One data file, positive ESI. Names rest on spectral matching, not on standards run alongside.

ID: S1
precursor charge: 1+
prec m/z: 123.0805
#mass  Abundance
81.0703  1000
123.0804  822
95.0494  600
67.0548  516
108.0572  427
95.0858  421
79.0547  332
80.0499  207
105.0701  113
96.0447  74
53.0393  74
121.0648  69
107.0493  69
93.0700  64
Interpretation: Ion formula C8H11O+; adduct and structure open. RT = 0.1 min.
Annotated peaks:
53.0393: C4H5+ loss of C4H6O
67.0548: C5H7+ loss of C3H4O
79.0547: C6H7+ loss of C2H4O
81.0703: C6H9+ loss of C2H2O
93.0700: C7H9+ loss of CH2O
95.0494: C6H7O+ loss of C2H4
95.0858: C7H11+ loss of CO
105.0701: C8H9+ loss of H2O
107.0493: C7H7O+ loss of CH4
108.0572: C7H8O+•
123.0804: C8H11O+ (precursor)

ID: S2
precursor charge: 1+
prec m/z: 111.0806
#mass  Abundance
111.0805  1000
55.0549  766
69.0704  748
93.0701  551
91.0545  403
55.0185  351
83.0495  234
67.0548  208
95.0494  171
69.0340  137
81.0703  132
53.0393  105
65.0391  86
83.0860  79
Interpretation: Ion formula C7H11O+; adduct and structure open. May be an in-source fragment. RT = 0.1 min.
Annotated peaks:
53.0393: C4H5+ loss of C3H6O
55.0185: C3H3O+ loss of C4H8
55.0549: C4H7+ loss of C3H4O
65.0391: C5H5+ loss of C2H6O
67.0548: C5H7+ loss of C2H4O
69.0340: C4H5O+ loss of C3H6
69.0704: C5H9+ loss of C2H2O
81.0703: C6H9+ loss of CH2O
83.0495: C5H7O+ loss of C2H4
83.0860: C6H11+ loss of CO
93.0701: C7H9+ loss of H2O
95.0494: C6H7O+ loss of CH4
111.0805: C7H11O+ (precursor)

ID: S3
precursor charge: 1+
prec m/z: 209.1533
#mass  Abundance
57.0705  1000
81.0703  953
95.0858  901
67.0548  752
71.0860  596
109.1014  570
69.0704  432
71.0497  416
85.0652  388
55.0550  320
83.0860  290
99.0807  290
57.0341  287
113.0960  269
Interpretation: Precursor ion composition C13H21O2+; no structure assigned. RT = 0.2 min.
Annotated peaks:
55.0550: C4H7+
57.0341: C3H5O+
57.0705: C4H9+
67.0548: C5H7+
69.0704: C5H9+
71.0497: C4H7O+
71.0860: C5H11+
81.0703: C6H9+
83.0860: C6H11+
85.0652: C5H9O+
95.0858: C7H11+
99.0807: C6H11O+
109.1014: C8H13+
113.0960: C7H13O+ loss of C6H8O

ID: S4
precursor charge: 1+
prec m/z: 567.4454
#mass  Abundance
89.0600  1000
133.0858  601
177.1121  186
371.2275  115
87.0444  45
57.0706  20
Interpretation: Ion C30H63O9+, likely [M+H]+ of C30H62O9; structure open. RT = 0.1 min.
Annotated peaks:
87.0444: C4H7O2+
89.0600: C4H9O2+
371.2275: C16H35O9+
Ranked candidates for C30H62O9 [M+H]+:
CCCCCCCCCCCCCCOCCOCCOCCOCCOCCOCCOCCOCCO, p=0.30
other, p=0.70

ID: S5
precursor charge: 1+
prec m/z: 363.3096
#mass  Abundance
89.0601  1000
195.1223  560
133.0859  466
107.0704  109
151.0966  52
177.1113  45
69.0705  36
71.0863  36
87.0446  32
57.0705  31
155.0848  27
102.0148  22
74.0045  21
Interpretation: Ion C20H43O5+, likely [M+H]+ of C20H42O5; structure open. Class: Organooxygen compounds. RT = 0.2 min.
Annotated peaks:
107.0704: C4H11O3+
151.0966: C6H15O4+
195.1223: C8H19O5+
Ranked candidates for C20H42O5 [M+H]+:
3,6,9,12-Tetraoxatetracosan-1-ol, CCCCCCCCCCCCOCCOCCOCCOCCO, p=0.30
2-[2-[2-(2-dodecan-2-yloxyethoxy)ethoxy]ethoxy]ethanol, CCCCCCCCCCC(C)OCCOCCOCCOCCO, p=0.08
other, p=0.62

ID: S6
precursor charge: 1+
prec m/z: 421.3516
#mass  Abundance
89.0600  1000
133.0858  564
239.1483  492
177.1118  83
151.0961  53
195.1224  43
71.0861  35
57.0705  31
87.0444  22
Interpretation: Ion C23H49O6+, likely [M+H]+ of C23H48O6; structure open. Class: Organooxygen compounds. RT = 0.1 min.
Annotated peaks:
151.0961: C6H15O4+
195.1224: C8H19O5+
239.1483: C10H23O6+
Ranked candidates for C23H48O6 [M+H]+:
2-[2-[2-[2-(2-tridecoxyethoxy)ethoxy]ethoxy]ethoxy]ethanol, CCCCCCCCCCCCCOCCOCCOCCOCCOCCO, p=0.16
CCCCCCCCCCCC(C)OCCOCCOCCOCCOCCO (in silico), p=0.08
other, p=0.76

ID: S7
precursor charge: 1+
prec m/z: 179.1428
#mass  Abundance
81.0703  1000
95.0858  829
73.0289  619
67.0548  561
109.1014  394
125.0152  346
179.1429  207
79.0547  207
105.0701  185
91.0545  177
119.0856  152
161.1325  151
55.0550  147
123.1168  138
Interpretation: Ion formula C12H19O+; adduct and structure open. May be an in-source fragment. RT = 0.2 min.
Annotated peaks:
55.0550: C4H7+
67.0548: C5H7+
79.0547: C6H7+
81.0703: C6H9+ loss of C6H10O
91.0545: C7H7+ loss of C5H12O
95.0858: C7H11+ loss of C5H8O
105.0701: C8H9+ loss of C4H10O
109.1014: C8H13+ loss of C4H6O
119.0856: C9H11+ loss of C3H8O
123.1168: C9H15+ loss of C3H4O
161.1325: C12H17+ loss of H2O
179.1429: C12H19O+ (precursor)

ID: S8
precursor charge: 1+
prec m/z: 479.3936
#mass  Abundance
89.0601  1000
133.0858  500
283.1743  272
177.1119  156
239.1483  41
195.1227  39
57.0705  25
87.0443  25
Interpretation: Ion C26H55O7+, likely [M+H]+ of C26H54O7; structure open. Class: Organooxygen compounds. RT = 0.0 min.
Annotated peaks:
239.1483: C10H23O6+
283.1743: C12H27O7+
Ranked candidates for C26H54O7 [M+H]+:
3,6,9,12,15,18-Hexaoxadotriacontan-1-ol, CCCCCCCCCCCCCCOCCOCCOCCOCCOCCOCCO, p=0.29
CCCCCCCCCCCCC(C)OCCOCCOCCOCCOCCOCCO (in silico), p=0.05
other, p=0.66

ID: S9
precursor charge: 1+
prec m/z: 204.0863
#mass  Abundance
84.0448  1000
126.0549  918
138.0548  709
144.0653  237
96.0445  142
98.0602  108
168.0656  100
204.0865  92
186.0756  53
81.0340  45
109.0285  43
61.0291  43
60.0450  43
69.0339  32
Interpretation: C8H15NO6, seen as [M+H-H2O]+. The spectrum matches N-acetylglucosamine, CC(O)=NC1C(O)OC(CO)C(O)C1O (MSI level 2). The isomer N-Acetyl-D-Mannosamine (CC(=O)NC(C=O)C(O)C(O)C(O)CO) fits about as well. Class: Organooxygen compounds. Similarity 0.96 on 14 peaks. RT = 0.1 min.
Annotated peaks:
60.0450: C2H6NO+
61.0291: C2H5O2+
69.0339: C4H5O+
81.0340: C5H5O+
84.0448: C4H6NO+
96.0445: C5H6NO+
98.0602: C5H8NO+
109.0285: C6H5O2+ loss of C2H9NO3
126.0549: C6H8NO2+ loss of C2H6O3
138.0548: C7H8NO2+ loss of CH6O3
144.0653: C6H10NO3+ loss of C2H4O2
168.0656: C8H10NO3+ loss of 2 H2O
186.0756: C8H12NO4+ loss of H2O
204.0865: C8H14NO5+ (precursor)

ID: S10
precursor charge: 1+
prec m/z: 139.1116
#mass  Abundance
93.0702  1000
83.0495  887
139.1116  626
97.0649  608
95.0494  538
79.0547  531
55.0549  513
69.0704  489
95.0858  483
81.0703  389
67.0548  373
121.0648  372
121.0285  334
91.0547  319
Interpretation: Ion formula C9H15O+; adduct and structure open. RT = 0.1 min.
Annotated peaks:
55.0549: C4H7+ loss of C5H8O
67.0548: C5H7+ loss of C4H8O
69.0704: C5H9+ loss of C4H6O
79.0547: C6H7+ loss of C3H8O
81.0703: C6H9+ loss of C3H6O
83.0495: C5H7O+ loss of C4H8
91.0547: C7H7+ loss of C2H8O
93.0702: C7H9+ loss of C2H6O
95.0494: C6H7O+ loss of C3H8
95.0858: C7H11+ loss of C2H4O
97.0649: C6H9O+ loss of C3H6
139.1116: C9H15O+ (precursor)

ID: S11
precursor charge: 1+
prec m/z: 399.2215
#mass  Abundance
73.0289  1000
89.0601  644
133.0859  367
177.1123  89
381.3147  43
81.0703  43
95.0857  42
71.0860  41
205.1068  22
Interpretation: Ion C17H35O10+, likely [M+H]+ of C17H34O10; structure open. RT = 0.2 min.
Annotated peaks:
71.0860: C5H11+
73.0289: C3H5O2+
81.0703: C6H9+
89.0601: C4H9O2+
95.0857: C7H11+
Ranked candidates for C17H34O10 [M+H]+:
O=COCCOCCOCCOCCOCCOCCOCCOCCO (in silico), p=0.17
O=C(O)CCOCCOCCOCCOCCOCCOCCOCCO, p=0.15
other, p=0.68

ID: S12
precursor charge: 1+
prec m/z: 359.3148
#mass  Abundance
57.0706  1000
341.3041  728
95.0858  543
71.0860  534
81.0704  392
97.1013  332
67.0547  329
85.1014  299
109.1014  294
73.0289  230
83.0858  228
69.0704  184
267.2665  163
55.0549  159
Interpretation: Ion C21H43O4+, likely [M+H]+ of C21H42O4; structure open. RT = 0.2 min.
Annotated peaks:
55.0549: C4H7+
57.0706: C4H9+
67.0547: C5H7+
69.0704: C5H9+
71.0860: C5H11+
73.0289: C3H5O2+
81.0704: C6H9+
83.0858: C6H11+
85.1014: C6H13+
95.0858: C7H11+
97.1013: C7H13+
109.1014: C8H13+
341.3041: C21H41O3+ loss of H2O

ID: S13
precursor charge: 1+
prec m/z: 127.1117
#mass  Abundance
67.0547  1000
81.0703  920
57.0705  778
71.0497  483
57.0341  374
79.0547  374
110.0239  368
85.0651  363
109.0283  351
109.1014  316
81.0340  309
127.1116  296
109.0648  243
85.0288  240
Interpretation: Ion C8H15O+, likely [M+H]+ of C8H14O; structure open. RT = 0.1 min.
Annotated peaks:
57.0341: C3H5O+ loss of C5H10
57.0705: C4H9+ loss of C4H6O
67.0547: C5H7+ loss of C3H8O
71.0497: C4H7O+ loss of C4H8
79.0547: C6H7+ loss of C2H8O
81.0703: C6H9+ loss of C2H6O
85.0651: C5H9O+ loss of C3H6
109.1014: C8H13+ loss of H2O
127.1116: C8H15O+ (precursor)
Ranked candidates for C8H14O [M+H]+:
Oct-1-en-3-one, C=CC(=O)CCCCC, p=0.27
3-ethenylhex-1-en-3-ol, C=CC(O)(C=C)CCC, p=0.05
octa-1,5-dien-4-ol, C=CCC(O)C=CCC, p=0.04
4-methylhepta-1,6-dien-4-ol, C=CCC(C)(O)CC=C, p=0.04
other, p=0.60

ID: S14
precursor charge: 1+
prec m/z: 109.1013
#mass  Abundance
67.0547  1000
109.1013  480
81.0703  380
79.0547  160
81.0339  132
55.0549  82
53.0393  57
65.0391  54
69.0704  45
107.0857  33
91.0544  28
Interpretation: Ion formula C8H13+; adduct and structure open. RT = 0.1 min.
Annotated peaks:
53.0393: C4H5+ loss of C4H8
55.0549: C4H7+ loss of C4H6
65.0391: C5H5+ loss of C3H8
67.0547: C5H7+ loss of C3H6
69.0704: C5H9+ loss of C3H4
79.0547: C6H7+ loss of C2H6
81.0703: C6H9+ loss of C2H4
109.1013: C8H13+ (precursor)

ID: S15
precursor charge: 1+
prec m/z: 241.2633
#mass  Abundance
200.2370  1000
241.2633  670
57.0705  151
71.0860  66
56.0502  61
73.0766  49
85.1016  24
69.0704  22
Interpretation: Ion formula C15H33N2+; adduct and structure open. RT = 0.2 min.
Annotated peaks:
56.0502: C3H6N+
57.0705: C4H9+
71.0860: C5H11+
73.0766: C3H9N2+
200.2370: C13H30N+ loss of C2H3N
241.2633: C15H33N2+ (precursor)

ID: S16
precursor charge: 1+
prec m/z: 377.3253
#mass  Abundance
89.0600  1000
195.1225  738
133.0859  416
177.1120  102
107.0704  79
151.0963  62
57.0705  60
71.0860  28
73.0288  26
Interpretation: Ion C21H45O5+, likely [M+H]+ of C21H44O5; structure open. Class: Organooxygen compounds. RT = 0.1 min.
Annotated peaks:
57.0705: C4H9+
107.0704: C4H11O3+
151.0963: C6H15O4+
195.1225: C8H19O5+
Ranked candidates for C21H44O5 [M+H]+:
2-[2-[2-(2-tridecoxyethoxy)ethoxy]ethoxy]ethanol, CCCCCCCCCCCCCOCCOCCOCCOCCO, p=0.46
2-[2-[2-[2-(11-methyldodecoxy)ethoxy]ethoxy]ethoxy]ethanol, CC(C)CCCCCCCCCCOCCOCCOCCOCCO, p=0.03
other, p=0.51

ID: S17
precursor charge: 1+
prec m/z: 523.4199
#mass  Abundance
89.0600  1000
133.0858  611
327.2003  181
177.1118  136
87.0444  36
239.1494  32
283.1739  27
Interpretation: Ion C28H59O8+, likely [M+H]+ of C28H58O8; structure open. RT = 0.0 min.
Annotated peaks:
327.2003: C14H31O8+
Ranked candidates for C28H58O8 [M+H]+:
CCCCCCCCCCCCCCOCCOCCOCCOCCOCCOCCOCCO, p=0.23
CCCCCCCCCCCCC(C)OCCOCCOCCOCCOCCOCCOCCO (in silico), p=0.04
other, p=0.73

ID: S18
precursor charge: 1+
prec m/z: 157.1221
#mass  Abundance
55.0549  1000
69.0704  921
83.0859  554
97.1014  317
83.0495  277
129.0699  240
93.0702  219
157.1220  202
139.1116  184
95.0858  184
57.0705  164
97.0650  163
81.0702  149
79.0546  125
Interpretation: Ion C9H17O2+, likely [M+H]+ of C9H16O2; structure open. Class: Lactones. RT = 0.1 min.
Annotated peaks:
55.0549: C4H7+
57.0705: C4H9+
69.0704: C5H9+ loss of C4H8O2
79.0546: C6H7+ loss of C3H10O2
81.0702: C6H9+ loss of C3H8O2
83.0495: C5H7O+ loss of C4H10O
83.0859: C6H11+ loss of C3H6O2
93.0702: C7H9+ loss of C2H8O2
95.0858: C7H11+ loss of C2H6O2
97.0650: C6H9O+ loss of C3H8O
97.1014: C7H13+ loss of C2H4O2
139.1116: C9H15O+ loss of H2O
157.1220: C9H17O2+ (precursor)
Ranked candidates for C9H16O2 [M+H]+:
Hept-trans-2-en-1-yl acetate, CCCCC=CCOC(C)=O, p=0.07
hex-2-en-1-yl propanoate, CCCC=CCOC(=O)CC, p=0.06
Delta-nonalactone, CCCCC1CCCC(=O)O1, p=0.04
Allyl hexanoate, C=CCOC(=O)CCCCC, p=0.03
other, p=0.80

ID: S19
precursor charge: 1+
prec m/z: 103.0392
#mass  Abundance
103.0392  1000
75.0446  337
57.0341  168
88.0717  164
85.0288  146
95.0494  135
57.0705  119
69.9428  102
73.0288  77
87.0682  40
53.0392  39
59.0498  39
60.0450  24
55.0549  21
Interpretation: Ion C4H7O3+, likely [M+H]+ of C4H6O3; structure open. RT = 0.1 min.
Annotated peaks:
57.0341: C3H5O+ loss of CH2O2
59.0498: C3H7O+ loss of CO2
73.0288: C3H5O2+ loss of CH2O
75.0446: C3H7O2+ loss of CO
85.0288: C4H5O2+ loss of H2O
103.0392: C4H7O3+ (precursor)
Ranked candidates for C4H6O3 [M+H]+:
2-Oxobutyric acid, CCC(=O)C(=O)O, p=0.12
3-hydroxy-2-methoxyprop-2-enal, COC(C=O)=CO, p=0.10
Methyl pyruvate, COC(=O)C(C)=O, p=0.05
Acetoacetic acid, CC(=O)CC(=O)O, p=0.04
other, p=0.69

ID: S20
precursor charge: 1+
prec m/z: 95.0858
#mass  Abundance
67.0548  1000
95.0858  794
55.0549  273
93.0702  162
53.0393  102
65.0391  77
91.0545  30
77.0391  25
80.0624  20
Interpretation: Ion formula C7H11+; adduct and structure open. RT = 0.1 min.
Annotated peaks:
53.0393: C4H5+ loss of C3H6
55.0549: C4H7+ loss of C3H4
65.0391: C5H5+ loss of C2H6
67.0548: C5H7+ loss of C2H4
95.0858: C7H11+ (precursor)

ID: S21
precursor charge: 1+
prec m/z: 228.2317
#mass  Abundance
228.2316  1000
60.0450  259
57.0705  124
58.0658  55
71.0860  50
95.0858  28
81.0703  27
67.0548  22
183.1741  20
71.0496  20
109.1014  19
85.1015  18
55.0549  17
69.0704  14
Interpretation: Ion formula C14H30NO+; adduct and structure open. RT = 0.1 min.
Annotated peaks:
55.0549: C4H7+
57.0705: C4H9+
58.0658: C3H8N+
60.0450: C2H6NO+
67.0548: C5H7+
69.0704: C5H9+
71.0496: C4H7O+
71.0860: C5H11+
81.0703: C6H9+
85.1015: C6H13+
95.0858: C7H11+
109.1014: C8H13+
183.1741: C12H23O+ loss of C2H7N
228.2316: C14H30NO+ (precursor)

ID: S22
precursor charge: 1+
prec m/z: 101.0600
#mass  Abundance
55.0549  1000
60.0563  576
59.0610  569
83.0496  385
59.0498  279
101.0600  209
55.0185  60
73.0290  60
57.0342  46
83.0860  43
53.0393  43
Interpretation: Ion C5H9O2+, likely [M+H]+ of C5H8O2; structure open. RT = 0.2 min.
Annotated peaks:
53.0393: C4H5+ loss of CH4O2
55.0185: C3H3O+ loss of C2H6O
55.0549: C4H7+ loss of CH2O2
57.0342: C3H5O+ loss of C2H4O
59.0498: C3H7O+ loss of C2H2O
73.0290: C3H5O2+ loss of C2H4
83.0496: C5H7O+ loss of H2O
101.0600: C5H9O2+ (precursor)
Ranked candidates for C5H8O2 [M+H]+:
5-valerolactone, O=C1CCCCO1, p=0.46
pent-2-enoic acid, CCC=CC(=O)O, p=0.09
4-ethyloxetan-2-one, CCC1CC(=O)O1, p=0.05
other, p=0.40

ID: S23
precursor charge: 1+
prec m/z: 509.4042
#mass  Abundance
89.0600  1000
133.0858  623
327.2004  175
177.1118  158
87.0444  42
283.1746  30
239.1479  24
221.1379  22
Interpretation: Ion C27H57O8+, likely [M+H]+ of C27H56O8; structure open. Class: Organooxygen compounds. RT = 0.0 min.
Annotated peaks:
87.0444: C4H7O2+
327.2004: C14H31O8+
Ranked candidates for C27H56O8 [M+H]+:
CCCCCCCCCCCCCOCCOCCOCCOCCOCCOCCOCCO, p=0.17
CCCCCCCCCCCC(C)OCCOCCOCCOCCOCCOCCOCCO (in silico), p=0.08
CC(C)CCCCCCCCCCOCCOCCOCCOCCOCCOCCOCCO, p=0.04
other, p=0.71

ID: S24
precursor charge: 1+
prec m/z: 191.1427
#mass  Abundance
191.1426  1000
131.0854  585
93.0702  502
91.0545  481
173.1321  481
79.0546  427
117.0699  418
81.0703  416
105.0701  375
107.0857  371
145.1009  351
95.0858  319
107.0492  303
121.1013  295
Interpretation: Ion formula C13H19O+; adduct and structure open. RT = 0.1 min.
Annotated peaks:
79.0546: C6H7+
81.0703: C6H9+
91.0545: C7H7+
93.0702: C7H9+ loss of C6H10O
95.0858: C7H11+ loss of C6H8O
105.0701: C8H9+ loss of C5H10O
107.0492: C7H7O+ loss of C6H12
107.0857: C8H11+ loss of C5H8O
117.0699: C9H9+ loss of C4H10O
121.1013: C9H13+ loss of C4H6O
131.0854: C10H11+ loss of C3H8O
145.1009: C11H13+ loss of C2H6O
173.1321: C13H17+ loss of H2O
191.1426: C13H19O+ (precursor)

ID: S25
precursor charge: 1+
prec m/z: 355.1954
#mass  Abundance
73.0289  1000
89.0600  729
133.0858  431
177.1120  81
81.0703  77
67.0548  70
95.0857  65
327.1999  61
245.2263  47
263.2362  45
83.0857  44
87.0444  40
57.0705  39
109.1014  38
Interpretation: Ion C15H31O9+, likely [M+H]+ of C15H30O9; structure open. Class: Carboxylic acids and derivatives. RT = 0.1 min.
Annotated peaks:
67.0548: C5H7+
73.0289: C3H5O2+
81.0703: C6H9+
83.0857: C6H11+
89.0600: C4H9O2+
95.0857: C7H11+
Ranked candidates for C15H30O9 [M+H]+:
O=COCCOCCOCCOCCOCCOCCOCCO (in silico), p=0.22
other, p=0.78

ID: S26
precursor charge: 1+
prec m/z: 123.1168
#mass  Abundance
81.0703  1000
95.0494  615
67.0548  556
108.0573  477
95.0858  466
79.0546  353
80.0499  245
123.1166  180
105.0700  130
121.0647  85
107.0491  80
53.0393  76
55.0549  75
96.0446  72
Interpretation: Ion formula C9H15+; adduct and structure open. RT = 0.1 min.
Annotated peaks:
53.0393: C4H5+ loss of C5H10
55.0549: C4H7+ loss of C5H8
67.0548: C5H7+ loss of C4H8
79.0546: C6H7+ loss of C3H8
81.0703: C6H9+ loss of C3H6
95.0858: C7H11+ loss of C2H4
123.1166: C9H15+ (precursor)

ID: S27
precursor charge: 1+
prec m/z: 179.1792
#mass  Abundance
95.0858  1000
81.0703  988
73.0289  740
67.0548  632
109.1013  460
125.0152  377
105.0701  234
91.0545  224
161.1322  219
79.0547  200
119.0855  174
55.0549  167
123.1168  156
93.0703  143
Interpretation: Ion formula C13H23+; adduct and structure open. RT = 0.2 min.
Annotated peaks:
55.0549: C4H7+
67.0548: C5H7+
79.0547: C6H7+
81.0703: C6H9+ loss of C7H14
93.0703: C7H9+ loss of C6H14
95.0858: C7H11+ loss of C6H12
109.1013: C8H13+ loss of C5H10
123.1168: C9H15+ loss of C4H8

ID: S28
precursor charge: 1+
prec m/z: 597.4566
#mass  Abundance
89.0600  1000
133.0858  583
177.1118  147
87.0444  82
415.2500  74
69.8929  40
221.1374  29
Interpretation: Ion C31H65O10+, likely [M+H]+ of C31H64O10; structure open. RT = 0.1 min.
Annotated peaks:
87.0444: C4H7O2+
89.0600: C4H9O2+
Ranked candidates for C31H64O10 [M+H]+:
CCCCCCCCCCCCCOCCOCCOCCOCCOCCOCCOCCOCCOCCO, p=0.15
other, p=0.85

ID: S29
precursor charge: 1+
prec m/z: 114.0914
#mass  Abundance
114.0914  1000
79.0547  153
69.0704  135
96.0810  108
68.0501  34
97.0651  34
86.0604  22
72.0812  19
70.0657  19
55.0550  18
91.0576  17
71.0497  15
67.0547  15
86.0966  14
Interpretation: Ion formula C6H12NO+; adduct and structure open. RT = 0.1 min.
Annotated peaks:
55.0550: C4H7+ loss of C2H5NO
67.0547: C5H7+ loss of CH5NO
68.0501: C4H6N+ loss of C2H6O
69.0704: C5H9+ loss of CH3NO
70.0657: C4H8N+ loss of C2H4O
71.0497: C4H7O+ loss of C2H5N
72.0812: C4H10N+ loss of C2H2O
79.0547: C6H7+ loss of H2O + NH3
86.0604: C4H8NO+ loss of C2H4
86.0966: C5H12N+ loss of CO
96.0810: C6H10N+ loss of H2O
97.0651: C6H9O+ loss of NH3
114.0914: C6H12NO+ (precursor)

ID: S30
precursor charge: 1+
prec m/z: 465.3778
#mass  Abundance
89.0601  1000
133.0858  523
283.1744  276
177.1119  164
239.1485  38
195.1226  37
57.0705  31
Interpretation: Ion C25H53O7+, likely [M+H]+ of C25H52O7; structure open. Class: Organooxygen compounds. RT = 0.2 min.
Annotated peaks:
283.1744: C12H27O7+
Ranked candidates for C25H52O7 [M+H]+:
CCCCCCCCCCCCCOCCOCCOCCOCCOCCOCCO, p=0.18
CCCCCCCCCCCC(C)OCCOCCOCCOCCOCCOCCO (in silico), p=0.09
other, p=0.73

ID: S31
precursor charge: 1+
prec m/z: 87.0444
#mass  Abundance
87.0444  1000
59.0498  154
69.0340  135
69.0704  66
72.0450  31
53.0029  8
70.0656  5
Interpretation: Ion C4H7O2+, likely [M+H]+ of C4H6O2; structure open. RT = 0.0 min.
Annotated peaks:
53.0029: C3HO+ loss of CH6O
59.0498: C3H7O+ loss of CO
69.0340: C4H5O+ loss of H2O
87.0444: C4H7O2+ (precursor)

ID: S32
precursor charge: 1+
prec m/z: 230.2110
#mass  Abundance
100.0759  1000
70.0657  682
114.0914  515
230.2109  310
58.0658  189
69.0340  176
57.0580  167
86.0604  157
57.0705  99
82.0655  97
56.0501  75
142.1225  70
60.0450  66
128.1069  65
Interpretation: Ion C13H28NO2+, likely [M+H]+ of C13H27NO2; structure open. RT = 0.0 min.
Annotated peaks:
56.0501: C3H6N+
57.0705: C4H9+
58.0658: C3H8N+
60.0450: C2H6NO+
69.0340: C4H5O+
70.0657: C4H8N+
82.0655: C5H8N+
86.0604: C4H8NO+
100.0759: C5H10NO+
114.0914: C6H12NO+
128.1069: C7H14NO+
142.1225: C8H16NO+ loss of C5H12O
230.2109: C13H28NO2+ (precursor)

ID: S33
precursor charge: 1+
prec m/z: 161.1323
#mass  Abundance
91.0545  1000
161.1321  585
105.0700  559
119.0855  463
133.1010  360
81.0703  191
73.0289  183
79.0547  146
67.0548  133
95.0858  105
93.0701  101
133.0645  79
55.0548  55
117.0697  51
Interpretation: Ion formula C12H17+; adduct and structure open. RT = 0.2 min.
Annotated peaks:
55.0548: C4H7+
67.0548: C5H7+ loss of C7H10
79.0547: C6H7+ loss of C6H10
81.0703: C6H9+ loss of C6H8
91.0545: C7H7+ loss of C5H10
93.0701: C7H9+ loss of C5H8
95.0858: C7H11+ loss of C5H6
105.0700: C8H9+ loss of C4H8
117.0697: C9H9+ loss of C3H8
119.0855: C9H11+ loss of C3H6
161.1321: C12H17+ (precursor)

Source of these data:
Mass spectrometer: q-exactive plus
Sample: run type: pooled QC
Project: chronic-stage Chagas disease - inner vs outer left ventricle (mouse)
